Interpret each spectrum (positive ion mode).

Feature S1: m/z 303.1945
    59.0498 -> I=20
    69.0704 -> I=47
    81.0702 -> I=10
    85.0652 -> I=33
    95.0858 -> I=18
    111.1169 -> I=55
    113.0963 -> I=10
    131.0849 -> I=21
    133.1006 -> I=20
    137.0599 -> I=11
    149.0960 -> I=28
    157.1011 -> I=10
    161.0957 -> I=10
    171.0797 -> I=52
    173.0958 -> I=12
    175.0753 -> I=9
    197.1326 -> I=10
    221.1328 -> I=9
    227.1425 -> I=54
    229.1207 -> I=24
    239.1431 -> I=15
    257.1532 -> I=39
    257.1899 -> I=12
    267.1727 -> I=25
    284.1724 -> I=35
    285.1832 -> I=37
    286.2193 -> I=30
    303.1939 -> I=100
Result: Composition C19H27O3+; not identified further. It comes off at 8.4 min.
Annotated peaks: 59.0498 = C3H7O+; 69.0704 = C5H9+; 81.0702 = C6H9+; 85.0652 = C5H9O+; 95.0858 = C7H11+; 111.1169 = C8H15+; 113.0963 = C7H13O+; 131.0849 = C10H11+; 133.1006 = C10H13+; 137.0599 = C8H9O2+; 149.0960 = C10H13O+; 157.1011 = C12H13+; 161.0957 = C11H13O+; 171.0797 = C12H11O+; 173.0958 = C12H13O+; 175.0753 = C11H11O2+; 197.1326 = C15H17+; 221.1328 = C17H17+; 227.1425 = C16H19O+; 229.1207 = C15H17O2+; 239.1431 = C17H19O+; 257.1532 = C17H21O2+; 257.1899 = C18H25O+; 267.1727 = C19H23O+; 285.1832 = C19H25O2+; 303.1939 = C19H27O3+ (precursor)

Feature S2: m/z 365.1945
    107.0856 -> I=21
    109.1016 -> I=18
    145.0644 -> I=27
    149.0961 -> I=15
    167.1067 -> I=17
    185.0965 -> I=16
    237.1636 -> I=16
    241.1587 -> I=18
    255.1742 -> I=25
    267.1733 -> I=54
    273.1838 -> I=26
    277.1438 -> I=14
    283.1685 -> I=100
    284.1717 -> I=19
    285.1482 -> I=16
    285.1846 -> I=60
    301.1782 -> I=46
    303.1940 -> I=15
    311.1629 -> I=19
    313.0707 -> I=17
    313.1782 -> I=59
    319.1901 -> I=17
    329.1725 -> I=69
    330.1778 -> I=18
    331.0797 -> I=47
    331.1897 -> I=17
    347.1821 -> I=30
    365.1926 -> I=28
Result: Likely formula C20H28O6 ([M+H]+, ion C20H29O6+). It comes off at 8.4 min.
Annotated peaks: 107.0856 = C8H11+; 109.1016 = C8H13+; 145.0644 = C10H9O+; 149.0961 = C10H13O+; 167.1067 = C10H15O2+; 185.0965 = C13H13O+; 237.1636 = C18H21+; 241.1587 = C17H21O+; 255.1742 = C18H23O+; 267.1733 = C19H23O+; 273.1838 = C18H25O2+; 277.1438 = C16H21O4+; 283.1685 = C19H23O2+; 285.1482 = C18H21O3+; 285.1846 = C19H25O2+; 301.1782 = C19H25O3+; 303.1940 = C19H27O3+; 311.1629 = C20H23O3+; 319.1901 = C19H27O4+; 329.1725 = C20H25O4+; 365.1926 = C20H29O6+ (precursor)

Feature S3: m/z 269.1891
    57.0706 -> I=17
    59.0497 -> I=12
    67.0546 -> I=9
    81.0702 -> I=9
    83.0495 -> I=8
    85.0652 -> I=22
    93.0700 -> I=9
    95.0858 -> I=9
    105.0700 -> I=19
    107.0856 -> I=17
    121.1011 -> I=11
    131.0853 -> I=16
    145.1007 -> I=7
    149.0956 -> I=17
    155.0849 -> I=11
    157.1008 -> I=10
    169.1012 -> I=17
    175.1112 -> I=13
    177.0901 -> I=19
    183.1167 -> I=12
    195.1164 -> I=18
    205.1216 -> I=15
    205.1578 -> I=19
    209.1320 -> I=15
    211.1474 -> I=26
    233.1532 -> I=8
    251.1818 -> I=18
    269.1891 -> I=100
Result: Composition C19H25O+; not identified further. It comes off at 8.5 min.
Annotated peaks: 57.0706 = C4H9+; 59.0497 = C3H7O+; 67.0546 = C5H7+; 81.0702 = C6H9+; 83.0495 = C5H7O+; 85.0652 = C5H9O+; 93.0700 = C7H9+; 95.0858 = C7H11+; 105.0700 = C8H9+; 107.0856 = C8H11+; 121.1011 = C9H13+; 131.0853 = C10H11+; 145.1007 = C11H13+; 149.0956 = C10H13O+; 155.0849 = C12H11+; 157.1008 = C12H13+; 169.1012 = C13H13+; 175.1112 = C12H15O+; 183.1167 = C14H15+; 195.1164 = C15H15+; 205.1578 = C14H21O+; 209.1320 = C16H17+; 211.1474 = C16H19+; 269.1891 = C19H25O+ (precursor)

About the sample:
Organisms in the study include: Bacteria, Fungi
Instrument: Q Exactive Plus
Preparation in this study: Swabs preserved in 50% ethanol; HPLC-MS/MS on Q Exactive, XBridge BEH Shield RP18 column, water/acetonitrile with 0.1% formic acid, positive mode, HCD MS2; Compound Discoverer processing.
Material: building material coupon swab
Setting: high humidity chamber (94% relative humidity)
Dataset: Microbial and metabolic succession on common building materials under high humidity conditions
